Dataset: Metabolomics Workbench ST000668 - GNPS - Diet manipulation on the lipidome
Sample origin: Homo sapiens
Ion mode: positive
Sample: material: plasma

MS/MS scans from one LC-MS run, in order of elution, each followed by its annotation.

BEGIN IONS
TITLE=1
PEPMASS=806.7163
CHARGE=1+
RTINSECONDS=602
806.7188 100 C50H96NO6+ (precursor)
369.3502 25 C27H45+
535.4721 21 C34H63O4+
507.4389 20 C32H59O4+
547.4703 20 C35H63O4+
184.0734 15 C9H12O4+•
509.4531 14 C32H61O4+
561.4890 9 C36H65O4+
521.4537 9 C33H61O4+
563.4982 7 C36H67O4+
END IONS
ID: The ion is best explained as C50H96NO6+.

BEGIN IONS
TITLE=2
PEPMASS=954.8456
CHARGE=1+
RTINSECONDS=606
599.4988 100 C39H67O4+
954.8396 51 C61H112NO6+ (precursor)
601.5139 49 C39H69O4+
597.4827 43 C39H65O4+
879.7361 22
896.7621 18 C57H102NO6+
102.1283 11
861.7267 4
END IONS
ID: Ion formula probably C61H112NO6+.

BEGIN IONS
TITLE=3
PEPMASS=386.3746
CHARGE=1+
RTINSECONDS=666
369.3488 100 C27H45+
147.1151 15
161.1316 13 C12H17+
135.1147 11
175.1468 8 C13H19+
229.1936 6 C17H25+
133.0998 5 C10H13+
149.1321 5 C11H17+
119.0844 5 C9H11+
121.0991 5
END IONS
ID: Composition C27H48N+; not identified further. Likely class: Steroids and steroid derivatives.

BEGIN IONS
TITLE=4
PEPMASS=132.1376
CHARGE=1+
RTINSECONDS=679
132.1374 100 C7H18NO+ (precursor)
86.0971 28 C5H12N+
58.0682 18
END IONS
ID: Composition C7H18NO+; not identified further.
